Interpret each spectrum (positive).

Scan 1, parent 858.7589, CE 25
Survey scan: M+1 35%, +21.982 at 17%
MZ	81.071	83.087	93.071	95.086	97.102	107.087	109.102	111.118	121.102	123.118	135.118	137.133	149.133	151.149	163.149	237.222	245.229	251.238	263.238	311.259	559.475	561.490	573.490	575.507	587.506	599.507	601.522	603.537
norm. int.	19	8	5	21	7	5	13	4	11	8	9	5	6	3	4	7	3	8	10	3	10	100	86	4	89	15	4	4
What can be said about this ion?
triacylglycerol; TG 51:4; C54H96O6; [M+NH4]+. Observed at 16.2 min.
Peaks:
m/z 599.507 C39H67O4+
m/z 587.506 C38H67O4+
m/z 573.490 C37H65O4+
m/z 561.490 C36H65O4+
m/z 559.475 C36H63O4+
m/z 263.238 C18H31O+
m/z 149.133 C11H17+
m/z 137.133 C10H17+
m/z 135.118 C10H15+
m/z 123.118 C9H15+
m/z 121.102 C9H13+
m/z 111.118 C8H15+
m/z 109.102 C8H13+
m/z 107.087 C8H11+
m/z 97.102 C7H13+
m/z 95.086 C7H11+
m/z 93.071 C7H9+
m/z 83.087 C6H11+
m/z 81.071 C6H9+

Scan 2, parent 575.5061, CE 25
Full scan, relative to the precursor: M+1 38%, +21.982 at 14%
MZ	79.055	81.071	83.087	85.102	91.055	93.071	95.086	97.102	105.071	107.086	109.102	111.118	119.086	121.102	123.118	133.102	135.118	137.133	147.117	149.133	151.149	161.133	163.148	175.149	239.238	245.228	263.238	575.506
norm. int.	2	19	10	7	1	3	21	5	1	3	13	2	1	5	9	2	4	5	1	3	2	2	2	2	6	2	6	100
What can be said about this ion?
Composition C37H67O4+; not identified further. Observed at 16.2 min.
Peaks:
m/z 575.506 C37H67O4+ precursor
m/z 263.238 C18H31O+
m/z 245.228 C18H29+
m/z 175.149 C13H19+
m/z 151.149 C11H19+
m/z 149.133 C11H17+
m/z 147.117 C11H15+
m/z 137.133 C10H17+
m/z 135.118 C10H15+
m/z 133.102 C10H13+
m/z 123.118 C9H15+
m/z 121.102 C9H13+
m/z 119.086 C9H11+
m/z 111.118 C8H15+
m/z 109.102 C8H13+
m/z 107.086 C8H11+
m/z 105.071 C8H9+
m/z 97.102 C7H13+
m/z 95.086 C7H11+
m/z 93.071 C7H9+
m/z 91.055 C7H7+
m/z 85.102 C6H13+
m/z 83.087 C6H11+
m/z 81.071 C6H9+
m/z 79.055 C6H7+

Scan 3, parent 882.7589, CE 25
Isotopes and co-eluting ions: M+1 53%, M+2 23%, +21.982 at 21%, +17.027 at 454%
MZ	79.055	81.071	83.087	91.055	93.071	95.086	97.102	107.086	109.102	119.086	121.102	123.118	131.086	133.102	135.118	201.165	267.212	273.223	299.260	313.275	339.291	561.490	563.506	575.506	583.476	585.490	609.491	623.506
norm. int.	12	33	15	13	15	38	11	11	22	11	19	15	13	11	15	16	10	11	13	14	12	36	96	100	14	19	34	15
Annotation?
Lipid: TG 53:6 (C56H96O6, [M+NH4]+). Observed at 16.2 min.
Peaks:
m/z 609.491 C40H65O4+
m/z 583.476 C38H63O4+
m/z 575.506 C37H67O4+
m/z 563.506 C36H67O4+
m/z 561.490 C36H65O4+
m/z 339.291 C21H39O3+
m/z 299.260 C18H35O3+
m/z 273.223 C19H29O+
m/z 267.212 C20H27+
m/z 201.165 C15H21+
m/z 135.118 C10H15+
m/z 133.102 C10H13+
m/z 131.086 C10H11+
m/z 123.118 C9H15+
m/z 121.102 C9H13+
m/z 119.086 C9H11+
m/z 109.102 C8H13+
m/z 107.086 C8H11+
m/z 97.102 C7H13+
m/z 95.086 C7H11+
m/z 93.071 C7H9+
m/z 91.055 C7H7+
m/z 83.087 C6H11+
m/z 81.071 C6H9+
m/z 79.055 C6H7+

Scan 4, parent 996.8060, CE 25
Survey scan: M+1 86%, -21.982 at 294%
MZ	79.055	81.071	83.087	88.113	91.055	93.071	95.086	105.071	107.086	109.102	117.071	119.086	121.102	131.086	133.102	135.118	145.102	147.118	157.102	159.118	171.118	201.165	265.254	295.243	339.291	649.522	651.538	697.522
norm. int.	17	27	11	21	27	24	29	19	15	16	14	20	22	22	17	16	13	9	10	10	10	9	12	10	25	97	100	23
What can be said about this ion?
Composition C65H106NO6+; not identified further. Observed at 16.2 min.
Peaks:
m/z 651.538 C43H71O4+
m/z 649.522 C43H69O4+
m/z 339.291 C21H39O3+
m/z 295.243 C22H31+
m/z 265.254 C18H33O+
m/z 201.165 C15H21+
m/z 171.118 C13H15+
m/z 159.118 C12H15+
m/z 157.102 C12H13+
m/z 147.118 C11H15+
m/z 145.102 C11H13+
m/z 135.118 C10H15+
m/z 133.102 C10H13+
m/z 131.086 C10H11+
m/z 121.102 C9H13+
m/z 119.086 C9H11+
m/z 117.071 C9H9+
m/z 109.102 C8H13+
m/z 107.086 C8H11+
m/z 105.071 C8H9+
m/z 95.086 C7H11+
m/z 93.071 C7H9+
m/z 91.055 C7H7+
m/z 83.087 C6H11+
m/z 81.071 C6H9+
m/z 79.055 C6H7+

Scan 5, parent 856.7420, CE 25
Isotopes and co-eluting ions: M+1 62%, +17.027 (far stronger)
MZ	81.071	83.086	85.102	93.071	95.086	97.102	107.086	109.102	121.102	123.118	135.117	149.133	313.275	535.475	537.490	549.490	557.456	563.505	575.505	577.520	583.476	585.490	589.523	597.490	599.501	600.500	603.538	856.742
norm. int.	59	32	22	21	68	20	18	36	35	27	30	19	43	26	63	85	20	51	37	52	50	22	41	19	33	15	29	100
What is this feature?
[M+NH4]+ of TG 51:5, C54H94O6 (rule-based lipid annotation). Observed at 16.3 min.
Peaks:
m/z 856.742 C54H98NO6+ precursor
m/z 603.538 C39H71O4+
m/z 589.523 C38H69O4+
m/z 585.490 C38H65O4+
m/z 583.476 C38H63O4+
m/z 537.490 C34H65O4+
m/z 535.475 C34H63O4+
m/z 313.275 C19H37O3+
m/z 149.133 C11H17+
m/z 135.117 C10H15+
m/z 123.118 C9H15+
m/z 121.102 C9H13+
m/z 109.102 C8H13+
m/z 107.086 C8H11+
m/z 97.102 C7H13+
m/z 95.086 C7H11+
m/z 93.071 C7H9+
m/z 85.102 C6H13+
m/z 83.086 C6H11+
m/z 81.071 C6H9+

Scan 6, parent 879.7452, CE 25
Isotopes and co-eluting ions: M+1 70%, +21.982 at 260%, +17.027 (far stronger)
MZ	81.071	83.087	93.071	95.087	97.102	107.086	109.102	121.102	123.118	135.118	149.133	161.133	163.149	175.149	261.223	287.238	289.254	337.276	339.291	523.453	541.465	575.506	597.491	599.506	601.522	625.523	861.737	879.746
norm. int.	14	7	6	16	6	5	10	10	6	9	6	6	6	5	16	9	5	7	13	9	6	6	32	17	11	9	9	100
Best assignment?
C57H99O6+; most likely C57H98O6 as [M+H]+. No structure assigned. Likely class: Glycerolipids. Observed at 16.3 min.
Peaks:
m/z 879.746 C57H99O6+ precursor
m/z 861.737 C57H97O5+ (loss of H2O)
m/z 625.523 C41H69O4+
m/z 601.522 C39H69O4+
m/z 599.506 C39H67O4+
m/z 597.491 C39H65O4+
m/z 541.465 C36H61O3+
m/z 339.291 C21H39O3+
m/z 337.276 C21H37O3+
m/z 261.223 C18H29O+
m/z 175.149 C13H19+
m/z 163.149 C12H19+
m/z 161.133 C12H17+
m/z 149.133 C11H17+
m/z 135.118 C10H15+
m/z 123.118 C9H15+
m/z 121.102 C9H13+
m/z 109.102 C8H13+
m/z 107.086 C8H11+
m/z 97.102 C7H13+
m/z 95.087 C7H11+
m/z 93.071 C7H9+
m/z 83.087 C6H11+
m/z 81.071 C6H9+

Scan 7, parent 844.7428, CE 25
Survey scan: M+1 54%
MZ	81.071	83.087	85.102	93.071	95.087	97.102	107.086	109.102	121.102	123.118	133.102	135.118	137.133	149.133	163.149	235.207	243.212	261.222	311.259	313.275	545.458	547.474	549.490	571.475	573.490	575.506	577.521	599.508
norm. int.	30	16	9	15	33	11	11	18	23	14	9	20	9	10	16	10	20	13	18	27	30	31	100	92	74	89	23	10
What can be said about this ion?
Level 3: TG 50:4 | C53H94O6 | [M+NH4]+. Observed at 16.3 min.
Peaks:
m/z 599.508 C39H67O4+
m/z 571.475 C37H63O4+
m/z 549.490 C35H65O4+
m/z 243.212 C18H27+
m/z 235.207 C16H27O+
m/z 163.149 C12H19+
m/z 149.133 C11H17+
m/z 137.133 C10H17+
m/z 135.118 C10H15+
m/z 133.102 C10H13+
m/z 123.118 C9H15+
m/z 121.102 C9H13+
m/z 109.102 C8H13+
m/z 107.086 C8H11+
m/z 97.102 C7H13+
m/z 95.087 C7H11+
m/z 93.071 C7H9+
m/z 85.102 C6H13+
m/z 83.087 C6H11+
m/z 81.071 C6H9+

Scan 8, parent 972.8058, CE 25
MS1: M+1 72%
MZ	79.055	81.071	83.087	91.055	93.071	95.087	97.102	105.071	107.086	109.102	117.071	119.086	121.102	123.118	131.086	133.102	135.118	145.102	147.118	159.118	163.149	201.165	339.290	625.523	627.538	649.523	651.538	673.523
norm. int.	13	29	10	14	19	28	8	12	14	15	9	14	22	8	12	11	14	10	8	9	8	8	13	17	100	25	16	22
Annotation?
[M+NH4]+ of TG 60:10, C63H102O6 (rule-based lipid annotation). Observed at 16.3 min.
Peaks:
m/z 673.523 C45H69O4+
m/z 651.538 C43H71O4+
m/z 649.523 C43H69O4+
m/z 627.538 C41H71O4+
m/z 625.523 C41H69O4+
m/z 201.165 C15H21+
m/z 163.149 C12H19+
m/z 159.118 C12H15+
m/z 147.118 C11H15+
m/z 145.102 C11H13+
m/z 135.118 C10H15+
m/z 133.102 C10H13+
m/z 131.086 C10H11+
m/z 123.118 C9H15+
m/z 121.102 C9H13+
m/z 119.086 C9H11+
m/z 117.071 C9H9+
m/z 109.102 C8H13+
m/z 107.086 C8H11+
m/z 105.071 C8H9+
m/z 97.102 C7H13+
m/z 95.087 C7H11+
m/z 93.071 C7H9+
m/z 91.055 C7H7+
m/z 83.087 C6H11+
m/z 81.071 C6H9+
m/z 79.055 C6H7+

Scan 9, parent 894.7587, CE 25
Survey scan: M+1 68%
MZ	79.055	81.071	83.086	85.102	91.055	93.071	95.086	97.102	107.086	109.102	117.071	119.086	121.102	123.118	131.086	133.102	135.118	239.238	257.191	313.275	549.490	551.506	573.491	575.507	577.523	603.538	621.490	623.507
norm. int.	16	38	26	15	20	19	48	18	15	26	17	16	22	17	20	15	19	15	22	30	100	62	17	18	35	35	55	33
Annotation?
Lipid: TG 54:7 (C57H96O6, [M+NH4]+). Observed at 16.3 min.
Peaks:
m/z 623.507 C41H67O4+
m/z 603.538 C39H71O4+
m/z 577.523 C37H69O4+
m/z 575.507 C37H67O4+
m/z 573.491 C37H65O4+
m/z 551.506 C35H67O4+
m/z 549.490 C35H65O4+
m/z 257.191 C18H25O+
m/z 239.238 C16H31O+
m/z 135.118 C10H15+
m/z 133.102 C10H13+
m/z 131.086 C10H11+
m/z 123.118 C9H15+
m/z 121.102 C9H13+
m/z 119.086 C9H11+
m/z 117.071 C9H9+
m/z 109.102 C8H13+
m/z 107.086 C8H11+
m/z 97.102 C7H13+
m/z 95.086 C7H11+
m/z 93.071 C7H9+
m/z 91.055 C7H7+
m/z 85.102 C6H13+
m/z 83.086 C6H11+
m/z 81.071 C6H9+
m/z 79.055 C6H7+

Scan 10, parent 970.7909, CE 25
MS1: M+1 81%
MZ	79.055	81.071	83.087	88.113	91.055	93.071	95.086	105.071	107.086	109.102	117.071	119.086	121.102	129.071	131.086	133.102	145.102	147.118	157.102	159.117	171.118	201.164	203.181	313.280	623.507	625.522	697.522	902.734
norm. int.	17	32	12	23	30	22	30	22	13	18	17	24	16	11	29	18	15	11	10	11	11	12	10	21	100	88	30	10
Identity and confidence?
Composition C63H104NO6+; not identified further. Observed at 16.3 min.
Peaks:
m/z 902.734 C58H96NO6+ (loss of C5H8)
m/z 697.522 C47H69O4+
m/z 625.522 C41H69O4+
m/z 623.507 C41H67O4+
m/z 313.280 C22H35N+•
m/z 203.181 C15H23+
m/z 171.118 C13H15+
m/z 159.117 C12H15+
m/z 157.102 C12H13+
m/z 147.118 C11H15+
m/z 145.102 C11H13+
m/z 133.102 C10H13+
m/z 131.086 C10H11+
m/z 129.071 C10H9+
m/z 121.102 C9H13+
m/z 119.086 C9H11+
m/z 117.071 C9H9+
m/z 109.102 C8H13+
m/z 107.086 C8H11+
m/z 105.071 C8H9+
m/z 95.086 C7H11+
m/z 93.071 C7H9+
m/z 91.055 C7H7+
m/z 83.087 C6H11+
m/z 81.071 C6H9+
m/z 79.055 C6H7+

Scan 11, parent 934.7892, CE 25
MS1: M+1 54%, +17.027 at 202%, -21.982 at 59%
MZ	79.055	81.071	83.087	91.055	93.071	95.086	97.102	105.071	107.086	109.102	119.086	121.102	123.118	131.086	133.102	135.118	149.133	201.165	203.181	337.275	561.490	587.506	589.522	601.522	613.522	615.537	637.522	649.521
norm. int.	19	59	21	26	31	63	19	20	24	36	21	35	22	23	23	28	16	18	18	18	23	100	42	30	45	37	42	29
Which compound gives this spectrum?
triacylglycerol; TG 57:8; C60H100O6; [M+NH4]+. Observed at 16.3 min.
Peaks:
m/z 637.522 C42H69O4+
m/z 613.522 C40H69O4+
m/z 601.522 C39H69O4+
m/z 589.522 C38H69O4+
m/z 587.506 C38H67O4+
m/z 561.490 C36H65O4+
m/z 203.181 C15H23+
m/z 201.165 C15H21+
m/z 149.133 C11H17+
m/z 135.118 C10H15+
m/z 133.102 C10H13+
m/z 131.086 C10H11+
m/z 123.118 C9H15+
m/z 121.102 C9H13+
m/z 119.086 C9H11+
m/z 109.102 C8H13+
m/z 107.086 C8H11+
m/z 105.071 C8H9+
m/z 97.102 C7H13+
m/z 95.086 C7H11+
m/z 93.071 C7H9+
m/z 91.055 C7H7+
m/z 83.087 C6H11+
m/z 81.071 C6H9+
m/z 79.055 C6H7+

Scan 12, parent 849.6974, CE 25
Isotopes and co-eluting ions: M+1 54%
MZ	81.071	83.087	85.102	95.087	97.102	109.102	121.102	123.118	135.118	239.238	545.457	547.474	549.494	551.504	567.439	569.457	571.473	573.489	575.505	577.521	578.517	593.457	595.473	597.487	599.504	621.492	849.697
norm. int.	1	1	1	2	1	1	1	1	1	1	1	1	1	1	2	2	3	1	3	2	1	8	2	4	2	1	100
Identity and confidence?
Tentative composition C53H94NaO6+. Observed at 16.3 min.
Peaks:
m/z 849.697 C53H94NaO6+ precursor
m/z 621.492 C39H66NaO4+
m/z 599.504 C37H68NaO4+
m/z 595.473 C37H64NaO4+
m/z 593.457 C37H62NaO4+
m/z 577.521 C35H70NaO4+
m/z 575.505 C35H68NaO4+
m/z 573.489 C35H66NaO4+
m/z 571.473 C35H64NaO4+
m/z 569.457 C35H62NaO4+
m/z 551.504 C33H68NaO4+
m/z 549.494 C35H65O4+
m/z 547.474 C33H64NaO4+
m/z 545.457 C33H62NaO4+
m/z 239.238 C16H31O+
m/z 135.118 C10H15+
m/z 123.118 C9H15+
m/z 121.102 C9H13+
m/z 109.102 C8H13+
m/z 97.102 C7H13+
m/z 95.087 C7H11+
m/z 85.102 C6H13+
m/z 83.087 C6H11+
m/z 81.071 C6H9+

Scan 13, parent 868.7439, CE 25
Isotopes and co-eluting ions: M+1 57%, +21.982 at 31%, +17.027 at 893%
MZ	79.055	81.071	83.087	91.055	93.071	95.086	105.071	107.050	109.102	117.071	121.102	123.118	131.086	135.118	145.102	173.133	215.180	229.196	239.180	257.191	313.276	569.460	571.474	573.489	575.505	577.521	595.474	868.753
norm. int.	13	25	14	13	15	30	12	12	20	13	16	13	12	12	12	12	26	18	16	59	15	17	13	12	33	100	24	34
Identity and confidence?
Lipid: TG 52:6 (C55H94O6, [M+NH4]+). Observed at 16.3 min.
Peaks:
m/z 868.753 C55H98NO6+ precursor
m/z 569.460 C37H61O4+
m/z 313.276 C19H37O3+
m/z 239.180 C18H23+
m/z 229.196 C17H25+
m/z 215.180 C16H23+
m/z 173.133 C13H17+
m/z 145.102 C11H13+
m/z 135.118 C10H15+
m/z 131.086 C10H11+
m/z 123.118 C9H15+
m/z 121.102 C9H13+
m/z 117.071 C9H9+
m/z 109.102 C8H13+
m/z 107.050 C7H7O+
m/z 105.071 C8H9+
m/z 95.086 C7H11+
m/z 93.071 C7H9+
m/z 91.055 C7H7+
m/z 83.087 C6H11+
m/z 81.071 C6H9+
m/z 79.055 C6H7+

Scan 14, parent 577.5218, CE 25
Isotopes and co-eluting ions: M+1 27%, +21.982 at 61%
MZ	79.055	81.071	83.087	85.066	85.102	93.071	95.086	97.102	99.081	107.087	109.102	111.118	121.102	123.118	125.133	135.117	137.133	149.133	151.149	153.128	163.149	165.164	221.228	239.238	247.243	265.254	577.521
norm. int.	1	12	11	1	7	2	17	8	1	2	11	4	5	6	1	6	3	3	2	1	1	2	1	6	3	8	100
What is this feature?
Composition C37H69O4+; not identified further. Possibly an in-source product of scan 9. Observed at 16.3 min.
Peaks:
m/z 577.521 C37H69O4+ precursor
m/z 239.238 C16H31O+
m/z 221.228 C16H29+
m/z 163.149 C12H19+
m/z 153.128 C10H17O+
m/z 151.149 C11H19+
m/z 149.133 C11H17+
m/z 137.133 C10H17+
m/z 135.117 C10H15+
m/z 125.133 C9H17+
m/z 123.118 C9H15+
m/z 121.102 C9H13+
m/z 111.118 C8H15+
m/z 109.102 C8H13+
m/z 107.087 C8H11+
m/z 97.102 C7H13+
m/z 95.086 C7H11+
m/z 93.071 C7H9+
m/z 85.102 C6H13+
m/z 83.087 C6H11+
m/z 81.071 C6H9+
m/z 79.055 C6H7+

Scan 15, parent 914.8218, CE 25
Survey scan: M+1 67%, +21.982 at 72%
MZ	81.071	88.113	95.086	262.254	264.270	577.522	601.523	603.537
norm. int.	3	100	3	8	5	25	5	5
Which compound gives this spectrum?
Composition C58H108NO6+; not identified further. Observed at 16.3 min.
Peaks:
m/z 601.523 C39H69O4+
m/z 577.522 C37H69O4+

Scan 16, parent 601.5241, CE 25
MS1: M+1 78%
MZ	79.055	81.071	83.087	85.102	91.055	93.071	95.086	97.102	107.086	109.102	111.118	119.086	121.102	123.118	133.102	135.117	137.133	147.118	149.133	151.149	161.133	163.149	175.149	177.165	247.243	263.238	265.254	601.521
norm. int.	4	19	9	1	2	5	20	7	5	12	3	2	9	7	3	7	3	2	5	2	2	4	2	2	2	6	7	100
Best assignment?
C39H69O4+; most likely C39H70O5 as [M+H-H2O]+. No structure assigned. Observed at 16.3 min.
Peaks:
m/z 601.521 C39H69O4+ precursor
m/z 263.238 C18H31O+
m/z 177.165 C13H21+
m/z 175.149 C13H19+
m/z 163.149 C12H19+
m/z 161.133 C12H17+
m/z 151.149 C11H19+
m/z 149.133 C11H17+
m/z 147.118 C11H15+
m/z 137.133 C10H17+
m/z 135.117 C10H15+
m/z 133.102 C10H13+
m/z 123.118 C9H15+
m/z 121.102 C9H13+
m/z 119.086 C9H11+
m/z 111.118 C8H15+
m/z 109.102 C8H13+
m/z 107.086 C8H11+
m/z 97.102 C7H13+
m/z 95.086 C7H11+
m/z 93.071 C7H9+
m/z 91.055 C7H7+
m/z 85.102 C6H13+
m/z 83.087 C6H11+
m/z 81.071 C6H9+
m/z 79.055 C6H7+

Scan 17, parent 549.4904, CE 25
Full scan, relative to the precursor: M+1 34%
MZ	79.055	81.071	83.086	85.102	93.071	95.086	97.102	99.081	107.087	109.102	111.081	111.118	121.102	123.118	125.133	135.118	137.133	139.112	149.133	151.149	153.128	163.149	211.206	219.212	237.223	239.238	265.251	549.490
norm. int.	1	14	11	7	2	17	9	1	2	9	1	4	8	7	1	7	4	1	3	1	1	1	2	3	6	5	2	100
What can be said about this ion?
Composition C35H65O4+; not identified further. Observed at 16.4 min.
Peaks:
m/z 549.490 C35H65O4+ precursor
m/z 239.238 C16H31O+
m/z 237.223 C16H29O+
m/z 219.212 C16H27+
m/z 163.149 C12H19+
m/z 153.128 C10H17O+
m/z 151.149 C11H19+
m/z 149.133 C11H17+
m/z 139.112 C9H15O+
m/z 137.133 C10H17+
m/z 135.118 C10H15+
m/z 125.133 C9H17+
m/z 123.118 C9H15+
m/z 121.102 C9H13+
m/z 111.118 C8H15+
m/z 109.102 C8H13+
m/z 107.087 C8H11+
m/z 99.081 C6H11O+
m/z 97.102 C7H13+
m/z 95.086 C7H11+
m/z 93.071 C7H9+
m/z 85.102 C6H13+
m/z 83.086 C6H11+
m/z 81.071 C6H9+
m/z 79.055 C6H7+

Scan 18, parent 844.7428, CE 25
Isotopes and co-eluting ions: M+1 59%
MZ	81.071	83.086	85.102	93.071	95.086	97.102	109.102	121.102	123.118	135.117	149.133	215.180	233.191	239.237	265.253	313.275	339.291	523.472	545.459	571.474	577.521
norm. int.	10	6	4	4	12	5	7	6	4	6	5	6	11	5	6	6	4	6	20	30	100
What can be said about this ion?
Lipid: TG 50:4 (C53H94O6, [M+NH4]+). Observed at 16.4 min.
Peaks:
m/z 339.291 C21H39O3+
m/z 149.133 C11H17+
m/z 135.117 C10H15+
m/z 123.118 C9H15+
m/z 121.102 C9H13+
m/z 109.102 C8H13+
m/z 97.102 C7H13+
m/z 95.086 C7H11+
m/z 83.086 C6H11+
m/z 81.071 C6H9+

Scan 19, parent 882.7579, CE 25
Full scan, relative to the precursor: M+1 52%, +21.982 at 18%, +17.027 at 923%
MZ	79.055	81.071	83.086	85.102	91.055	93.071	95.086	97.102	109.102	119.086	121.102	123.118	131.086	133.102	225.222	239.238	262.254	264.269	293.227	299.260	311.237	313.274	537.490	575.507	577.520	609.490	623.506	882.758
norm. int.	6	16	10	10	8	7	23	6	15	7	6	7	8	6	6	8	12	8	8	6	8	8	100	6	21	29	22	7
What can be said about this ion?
Lipid: TG 53:6 (C56H96O6, [M+NH4]+). Observed at 16.4 min.
Peaks:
m/z 882.758 C56H100NO6+ precursor
m/z 623.506 C41H67O4+
m/z 575.507 C37H67O4+
m/z 299.260 C18H35O3+
m/z 133.102 C10H13+
m/z 131.086 C10H11+
m/z 123.118 C9H15+
m/z 121.102 C9H13+
m/z 119.086 C9H11+
m/z 109.102 C8H13+
m/z 97.102 C7H13+
m/z 95.086 C7H11+
m/z 93.071 C7H9+
m/z 91.055 C7H7+
m/z 85.102 C6H13+
m/z 83.086 C6H11+
m/z 81.071 C6H9+
m/z 79.055 C6H7+

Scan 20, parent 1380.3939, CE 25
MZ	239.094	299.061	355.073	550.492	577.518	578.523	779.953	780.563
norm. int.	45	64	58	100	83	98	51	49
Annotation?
Unassigned. Observed at 16.4 min.

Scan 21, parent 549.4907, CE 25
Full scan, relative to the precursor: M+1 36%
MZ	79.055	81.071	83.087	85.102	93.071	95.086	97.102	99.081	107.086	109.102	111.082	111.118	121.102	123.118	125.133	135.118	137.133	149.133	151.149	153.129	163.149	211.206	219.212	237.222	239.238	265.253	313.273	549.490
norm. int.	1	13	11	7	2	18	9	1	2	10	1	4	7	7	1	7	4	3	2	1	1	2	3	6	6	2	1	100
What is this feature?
C35H65O4+; most likely C35H66O5 as [M+H-H2O]+. No structure assigned. Observed at 16.5 min.
Peaks:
m/z 549.490 C35H65O4+ precursor
m/z 239.238 C16H31O+
m/z 163.149 C12H19+
m/z 153.129 C10H17O+
m/z 151.149 C11H19+
m/z 149.133 C11H17+
m/z 137.133 C10H17+
m/z 135.118 C10H15+
m/z 125.133 C9H17+
m/z 123.118 C9H15+
m/z 121.102 C9H13+
m/z 111.118 C8H15+
m/z 111.082 C7H11O+
m/z 109.102 C8H13+
m/z 107.086 C8H11+
m/z 99.081 C6H11O+
m/z 97.102 C7H13+
m/z 95.086 C7H11+
m/z 93.071 C7H9+
m/z 85.102 C6H13+
m/z 83.087 C6H11+
m/z 81.071 C6H9+
m/z 79.055 C6H7+

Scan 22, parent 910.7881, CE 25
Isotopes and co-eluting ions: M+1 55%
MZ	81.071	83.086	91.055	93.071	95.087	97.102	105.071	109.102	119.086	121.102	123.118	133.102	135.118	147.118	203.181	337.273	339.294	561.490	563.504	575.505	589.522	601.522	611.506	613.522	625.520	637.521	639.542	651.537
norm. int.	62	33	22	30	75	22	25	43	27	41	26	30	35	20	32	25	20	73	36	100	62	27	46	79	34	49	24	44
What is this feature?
[M+NH4]+ of TG 55:6, C58H100O6 (rule-based lipid annotation). Observed at 16.5 min.
Peaks:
m/z 639.542 C42H71O4+
m/z 613.522 C40H69O4+
m/z 611.506 C40H67O4+
m/z 601.522 C39H69O4+
m/z 589.522 C38H69O4+
m/z 339.294 C24H37N+•
m/z 203.181 C15H23+
m/z 147.118 C11H15+
m/z 135.118 C10H15+
m/z 133.102 C10H13+
m/z 123.118 C9H15+
m/z 121.102 C9H13+
m/z 119.086 C9H11+
m/z 109.102 C8H13+
m/z 105.071 C8H9+
m/z 97.102 C7H13+
m/z 95.087 C7H11+
m/z 93.071 C7H9+
m/z 91.055 C7H7+
m/z 83.086 C6H11+
m/z 81.071 C6H9+

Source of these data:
Acquired on: Thermo Q Exactive Plus Orbitrap
Method: positive mode, reversed phase C18
Run type: pooled QC
Sample: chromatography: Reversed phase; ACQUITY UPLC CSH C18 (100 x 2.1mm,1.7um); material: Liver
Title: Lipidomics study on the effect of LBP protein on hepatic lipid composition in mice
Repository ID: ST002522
